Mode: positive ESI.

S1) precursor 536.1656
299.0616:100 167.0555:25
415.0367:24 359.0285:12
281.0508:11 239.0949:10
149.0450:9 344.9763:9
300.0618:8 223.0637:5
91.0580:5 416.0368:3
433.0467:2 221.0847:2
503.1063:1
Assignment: Unknown. Eluted at 1682 s.

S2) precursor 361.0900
343.0811:100(C18H15O7+ (H2O lost)) 361.0917:16(C18H17O8+ (precursor))
297.0757:14(C17H13O5+ (CH2O2 + H2O lost)) 285.0757:9(C16H13O5+ (C2H4O3 lost))
315.0863:8(C17H15O6+ (CH2O2 lost)) 344.0846:5
325.0706:3 330.0047:2
343.2273:2 163.0752:2
325.2162:1 127.0757:1
234.1119:1 342.2144:1
Assignment: Likely formula C18H16O8 ([M+H]+, ion C18H17O8+). Eluted at 1704 s.
Possible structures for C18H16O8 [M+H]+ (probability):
  versiconol, O=C1c2cc(O)cc(O)c2C(=O)c2c1cc(O)c(C(CO)CCO)c2O (0.13)
  Cc1cc(O)c(C=O)c2c1COc1c(CO)c(O)c3c(c1O2)C(O)OC3 (0.08)
  none of these (0.79)

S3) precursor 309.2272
59.0499:100(C3H7O+) 117.0913:49(C6H13O2+)
185.1173:12 264.1228:9
175.1330:7(C9H19O3+) 57.0344:4(C3H5O+)
267.1339:4 237.9919:4
249.1331:4 115.0757:3
101.0600:3 234.1127:3
99.0809:3 286.1097:3
256.0023:2 95.0859:2
186.1203:2 277.0707:2
89.0602:2 291.1736:2
151.0964:2 149.0231:2
281.1894:2 81.0704:1
273.1690:1 266.1578:1
71.0863:1 157.0497:1
87.0447:1 267.1744:1
Assignment: Likely formula C15H32O6 ([M+H]+, ion C15H33O6+). Eluted at 1710 s.
Possible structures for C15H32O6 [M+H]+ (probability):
  PPG (5), CC(O)COC(C)COC(C)COC(C)COC(C)CO (0.30)
  CC(O)COCC(C)OC(C)COCC(C)OC(C)CO (0.04)
  CC(O)COC(C)COCC(C)OCC(C)OCC(C)O (0.04)
  none of these (0.62)

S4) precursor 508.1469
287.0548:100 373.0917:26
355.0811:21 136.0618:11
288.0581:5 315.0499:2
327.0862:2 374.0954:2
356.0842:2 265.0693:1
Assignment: No confident match or formula. Eluted at 1716 s.

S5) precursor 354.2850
117.0912:100(C6H13O2+) 59.0499:86(C3H7O+)
103.0757:63(C5H11O2+) 175.1329:37(C9H19O3+)
309.2267:32 285.0096:28
91.0578:28 187.1328:28(C10H19O3+)
309.1851:21 301.1432:12
308.8995:10 337.1802:10
87.0447:9(C4H7O2+) 151.0754:9(C9H11O2+)
193.1435:8(C9H21O4+) 303.0203:8
189.1276:7(C13H17O+) 257.2475:7(C16H33O2+ (CH7NO4 lost))
71.0862:6(C5H11+) 319.1698:6
74.0971:6 237.1275:6
186.1208:4 185.1170:4
233.1745:3 137.0597:3
99.0807:3 111.1171:3
201.0907:3 101.0963:3
281.1893:3 291.1746:3
85.1018:3 73.0476:3
213.1273:3 109.1015:3
Assignment: Likely formula C17H36O6 ([M+NH4]+, ion C17H40NO6+). Eluted at 1728 s.

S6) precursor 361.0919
343.0811:100(C18H15O7+ (H2O lost)) 361.0917:25(C18H17O8+ (precursor))
297.0757:14(C17H13O5+ (CH2O2 + H2O lost)) 285.0756:8(C16H13O5+ (C2H4O3 lost))
315.0861:8(C17H15O6+ (CH2O2 lost)) 344.0845:6
325.0706:2 343.2261:2
325.2159:1
Assignment: Composition C18H17O8+; not identified further. Eluted at 1736 s.

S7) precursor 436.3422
149.0234:100(C8H5O3+) 167.0340:27(C8H7O4+)
71.0863:20(C5H11+) 93.0551:11(C3H9O3+)
57.0707:7(C4H9+) 157.0836:6
75.0448:5(C3H7O2+) 132.0445:4
98.9845:4 417.1520:3
57.0344:3 418.1541:2
395.1832:2 150.0268:2
269.0917:1 336.0859:1
113.1328:1 150.0551:1
59.0612:1
Assignment: Likely formula C26H42O4 ([M+NH4]+, ion C26H46NO4+). Eluted at 1742 s.
Possible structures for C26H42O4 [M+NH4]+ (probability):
  Dinonyl phthalate, CCCCCCCCCOC(=O)c1ccccc1C(=O)OCCCCCCCCC (0.11)
  Octyl decyl phthalate, CCCCCCCCCCOC(=O)c1ccccc1C(=O)OCCCCCCCC (0.05)
  1-O-heptyl 2-O-undecyl benzene-1,2-dicarboxylate, CCCCCCCCCCCOC(=O)c1ccccc1C(=O)OCCCCCCC (0.04)
  bis(2-ethylheptyl) benzene-1,2-dicarboxylate, CCCCCC(CC)COC(=O)c1ccccc1C(=O)OCC(CC)CCCCC (0.03)
  none of these (0.77)

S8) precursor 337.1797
337.1797:100(C22H25O3+ (precursor)) 309.1848:47(C21H25O2+ (CO lost))
319.1691:30(C22H23O2+ (H2O lost)) 209.1325:28(C16H17+)
237.1274:27(C17H17O+) 187.1329:26(C10H19O3+)
291.1745:25(C21H23O+ (CH2O2 lost)) 211.1118:16(C15H15O+)
265.1224:16(C18H17O2+ (C4H8O lost)) 219.1166:15(C17H15+)
281.1537:14(C19H21O2+ (C3H4O lost)) 199.1117:13(C14H15O+)
60.0816:12 151.0754:11(C9H11O2+)
195.1163:10 277.1584:10(C20H21O+ (C2H4O2 lost))
273.1635:9(C21H21+ (CH2O2 + H2O lost)) 301.1588:9(C22H21O+ (2 H2O lost))
181.1011:9(C14H13+) 185.0962:8(C13H13O+)
183.1170:8(C14H15+) 201.0909:8(C13H13O2+)
89.0602:7 137.0598:7(C8H9O2+)
263.1429:6(C19H19O+ (C3H6O2 lost)) 319.1150:6
151.0965:6 233.1325:6(C18H17+)
301.1429:6 263.1795:6(C20H23+ (C2H2O3 lost))
213.1273:5(C15H17O+) 241.1223:5(C16H17O2+ (C6H8O lost))
235.1119:5(C17H15O+) 225.1277:5(C16H17O+)
155.0855:5(C12H11+) 269.1174:5(C17H17O3+ (C5H8 lost))
Assignment: Composition C22H25O3+; not identified further. Eluted at 1745 s.

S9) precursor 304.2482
111.1171:100(C8H15+) 199.1692:17(C12H23O2+)
69.0706:15(C5H9+) 113.0600:5(C6H9O2+)
286.1058:3 239.9715:3
112.1204:2 89.0603:2
226.8934:2 208.8829:1
280.8678:1 71.0499:1
167.0704:1
Assignment: Composition C16H34NO4+; not identified further. Class: Carboxylic acids and derivatives. Eluted at 1759 s.

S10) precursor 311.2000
311.2005:100(C21H27O2+ (precursor)) 239.1430:60(C17H19O+ (C4H8O lost))
293.1897:50(C21H25O+ (H2O lost)) 221.1324:29(C17H17+ (C4H10O2 lost))
237.1637:22(C18H21+ (C3H6O2 lost)) 235.1484:21(C18H19+ (C3H8O2 lost))
237.1276:20(C17H17O+ (C4H10O lost)) 101.0601:17(C5H9O2+)
209.1324:16(C16H17+) 59.0500:14(C3H7O+)
251.1428:13(C18H19O+ (C3H8O lost)) 231.0652:11
149.0234:10 275.1799:10(C21H23+ (2 H2O lost))
253.1583:10 97.1016:10(C7H13+)
195.1170:10(C15H15+) 88.0764:10
83.0861:9(C6H11+) 265.1258:9
143.0857:9(C11H11+) 232.0964:9
294.1126:9 211.1481:9(C16H19+)
293.1539:8 69.0343:8(C4H5O+)
111.1171:8(C8H15+) 57.0708:8(C4H9+)
71.0863:8(C5H11+) 69.0706:8(C5H9+)
97.0653:7(C6H9O+) 155.0854:7(C12H11+)
292.1180:7 225.1273:7(C16H17O+ (C5H10O lost))
269.1537:7(C18H21O2+ (C3H6 lost)) 264.0865:7
Assignment: Composition C21H27O2+; not identified further. Eluted at 1767 s.

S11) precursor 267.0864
249.0756:100(C13H13O5+ (H2O lost)) 207.0651:95(C11H11O4+ (C2H4O2 lost))
219.0651:51(C12H11O4+ (CH4O2 lost)) 231.0651:49(C13H11O4+ (2 H2O lost))
98.9846:44 267.0863:26(C13H15O6+ (precursor))
203.0702:17(C12H11O3+ (CH2O2 + H2O lost)) 205.0495:13(C11H9O4+ (C2H6O2 lost))
177.0547:10(C10H9O3+ (C3H6O3 lost)) 234.1123:8
221.0807:7(C12H13O4+ (CH2O2 lost)) 155.0468:7
250.0793:5 249.0406:4
178.0942:4 95.0860:4(C7H11+)
109.1015:4 175.0754:4
206.0811:3 208.0686:3
223.0963:3 189.0547:3
205.0861:3 177.0909:3
249.1852:3 81.0704:2
161.0962:2 149.0595:2
83.0862:2 97.1017:2
191.0702:2 235.0239:2
163.0752:2 232.0684:2
249.1112:2 69.0707:2
Assignment: Likely formula C13H14O6 ([M+H]+, ion C13H15O6+). Eluted at 1772 s.

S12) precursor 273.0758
255.0651:100(C15H11O4+ (H2O lost)) 163.0390:43(C9H7O3+)
196.1333:35 254.1750:25
227.0702:22(C14H11O3+ (CH2O2 lost)) 205.0496:10(C11H9O4+ (C4H4O lost))
273.0755:7(C15H13O5+ (precursor)) 169.0860:7
255.1786:6 256.0686:6
197.1367:6 135.0441:5(C8H7O2+)
168.1383:4 187.0388:3
157.0497:3 86.0970:2
185.1174:2 95.0132:2
152.1432:1 109.1016:1
211.0752:1 163.1480:1
95.0861:1 164.0425:1
Assignment: Likely formula C15H12O5 ([M+H]+, ion C15H13O5+). Eluted at 1783 s.
Possible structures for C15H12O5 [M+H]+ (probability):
  Isopestacin, Cc1cc(O)c2c(c1)C(c1c(O)cccc1O)OC2=O (0.19)
  Cc1cc(O)c2c(c1)C(=O)OC2c1c(O)cccc1O (0.15)
  1,6,10-trihydroxy-8-methyl-6H-benzo[c][1]benzoxepin-11-one, Cc1cc(O)c2c(c1)C(O)Oc1cccc(O)c1C2=O (0.05)
  2,3-bis(furan-2-ylmethylidene)-4-oxopentanoic acid, CC(=O)C(=Cc1ccco1)C(=Cc1ccco1)C(=O)O (0.03)
  none of these (0.58)

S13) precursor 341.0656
341.0656:100(C18H13O7+ (precursor)) 323.0550:63(C18H11O6+ (H2O lost))
297.0393:34(C16H9O6+ (C2H4O lost)) 313.0706:21(C17H13O6+ (CO lost))
219.0652:21 285.0392:20(C15H9O6+ (C3H4O lost))
301.1413:11 323.1643:10
117.0186:8(C4H5O4+) 299.1103:8
281.1536:7 179.0706:6
285.2791:5 99.0081:4(C4H3O3+)
295.1694:4 324.0590:4
297.1845:4 322.2491:3
323.2007:3 220.0688:3
62.0608:3 277.1587:3
71.0863:3 311.0546:3(C17H11O6+ (CH2O lost))
247.0600:3 299.2942:2
149.0234:2 249.0398:2
171.1494:2 298.0431:2
154.1225:2 299.1639:2
323.1280:2 225.1273:2
207.1171:2 57.0708:2
Assignment: Composition C18H13O7+; not identified further. May be an in-source fragment. Eluted at 1785 s.

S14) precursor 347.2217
311.2004:100(C21H27O2+ (2 H2O lost)) 329.2110:47(C21H29O3+ (H2O lost))
255.1742:47(C18H23O+ (C3H8O3 lost)) 245.1535:16(C16H21O2+)
257.1534:14(C17H21O2+ (C4H10O2 lost)) 293.1901:13(C21H25O+ (3 H2O lost))
239.1430:13 329.1018:11
253.1588:9(C18H21O+ (C3H10O3 lost)) 187.1118:9(C13H15O+)
347.2216:8(C21H31O4+ (precursor)) 243.0652:7
217.1223:6(C14H17O2+) 201.1273:6(C14H17O+)
330.0428:6 177.9957:6
145.1012:6(C11H13+) 135.0805:5(C9H11O+)
287.0550:5 227.1429:5(C16H19O+)
237.1635:5(C18H21+) 312.2035:5
273.1848:4(C18H25O2+ (C3H6O2 lost)) 215.1430:4(C15H19O+)
127.0755:4(C7H11O2+) 170.1288:4
269.1532:4 153.1024:4
107.0495:3 330.2144:3
85.0654:3 159.1168:3
315.0493:3 235.1481:3
195.1169:3 329.0656:3
Assignment: Likely formula C21H30O4 ([M+H]+, ion C21H31O4+). Eluted at 1792 s.

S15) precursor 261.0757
261.0757:100(C14H13O5+ (precursor)) 123.0442:83(C7H7O2+)
233.0807:74(C13H13O4+ (CO lost)) 243.0649:54(C14H11O4+ (H2O lost))
149.0233:46(C8H5O3+) 139.0390:40(C7H7O3+)
199.1327:39 215.0702:37(C13H11O3+ (CH2O2 lost))
109.1014:32 217.0858:26(C13H13O3+ (CO2 lost))
198.1487:24 119.0857:23
143.1066:23 71.0862:20
194.0111:19 57.0707:19
89.0602:19 107.0706:18
187.0756:17(C12H11O2+ (C2H2O3 lost)) 237.9082:15
243.2108:15 85.1018:14
199.0755:14(C13H11O2+ (CH2O3 lost)) 219.0653:12(C12H11O4+ (C2H2O lost))
197.0120:12 191.0703:11(C11H11O3+ (C3H2O2 lost))
95.0860:11 219.0541:10
205.0859:10(C12H13O3+ (C2O2 lost)) 219.1744:10
113.0599:9(C6H9O2+) 204.1384:9
177.0911:9(C11H13O2+ (C3O3 lost)) 151.0390:9(C8H7O3+)
81.0705:8(C6H9+) 95.0497:8(C6H7O+)
Assignment: Likely formula C14H12O5 ([M+H]+, ion C14H13O5+). Eluted at 1797 s.

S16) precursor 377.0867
341.0653:100(C18H13O7+ (2 H2O lost)) 323.0547:56(C18H11O6+ (3 H2O lost))
359.0758:31(C18H15O8+ (H2O lost)) 297.0391:30(C16H9O6+ (C2H8O3 lost))
285.0391:23(C15H9O6+ (C3H8O3 lost)) 311.0547:22(C17H11O6+ (CH6O3 lost))
313.0706:19(C17H13O6+ (CH2O2 + H2O lost)) 312.0582:7
342.0688:4 299.0551:3
324.0580:3 360.0797:2
100.1125:1 295.0598:1
329.0639:1 358.0631:1
Assignment: Composition C18H17O9+; not identified further. Eluted at 1798 s.

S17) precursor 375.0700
311.0549:100(C17H11O6+ (CH2O2 + H2O lost)) 357.0605:19(C18H13O8+ (H2O lost))
299.0550:14(C16H11O6+ (C2H4O3 lost)) 312.0583:6
339.0500:5(C18H11O7+ (2 H2O lost)) 329.0655:4(C17H13O7+ (CH2O2 lost))
375.0713:4(C18H15O9+ (precursor)) 256.1079:3
332.1245:2 358.0638:1
300.0583:1
Assignment: Likely formula C18H14O9 ([M+H]+, ion C18H15O9+). Eluted at 1800 s.
Possible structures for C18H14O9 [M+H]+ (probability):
  Paeciloquinone D, O=C1c2cc(O)cc(O)c2C(=O)c2c1cc(O)c(C(CCO)C(=O)O)c2O (0.45)
  none of these (0.55)

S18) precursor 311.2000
311.2005:100(C21H27O2+ (precursor)) 293.1898:33(C21H25O+ (H2O lost))
239.1431:20(C17H19O+ (C4H8O lost)) 253.1588:18(C18H21O+ (C3H6O lost))
237.1639:11(C18H21+ (C3H6O2 lost)) 187.1119:11(C13H15O+)
101.0602:9(C5H9O2+) 235.1481:8(C18H19+ (C3H8O2 lost))
275.1795:8(C21H23+ (2 H2O lost)) 223.1076:7
251.1432:6(C18H19O+ (C3H8O lost)) 197.1326:5(C15H17+)
169.1012:5(C13H13+) 255.1740:5(C18H23O+ (C3H4O lost))
237.1277:5(C17H17O+ (C4H10O lost)) 209.1326:5(C16H17+)
183.1171:4(C14H15+) 59.0499:4(C3H7O+)
223.1479:4(C17H19+ (C4H8O2 lost)) 149.0234:4
83.0861:4(C6H11+) 195.1171:4(C15H15+)
241.1585:3(C17H21O+ (C4H6O lost)) 265.1587:3(C19H21O+ (C2H6O lost))
251.1795:3(C19H23+ (C2H4O2 lost)) 217.1226:3(C14H17O2+ (C7H10 lost))
141.0545:3 249.1637:3(C19H21+ (C2H6O2 lost))
221.1326:3(C17H17+ (C4H10O2 lost)) 171.1170:3(C13H15+)
267.1739:3 211.1478:3
88.0763:3 159.1169:3(C12H15+)
71.0863:3(C5H11+) 97.1017:3(C7H13+)
Assignment: Composition C21H27O2+; not identified further. Eluted at 1804 s.

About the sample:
Sample origin: Aspergillus nidulans
Instrument: Q Exactive
Preparation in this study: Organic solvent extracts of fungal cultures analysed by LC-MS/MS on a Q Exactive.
This injection: strain: FGSC A4; genotype: wild type; extract: organic solvent extract
Project: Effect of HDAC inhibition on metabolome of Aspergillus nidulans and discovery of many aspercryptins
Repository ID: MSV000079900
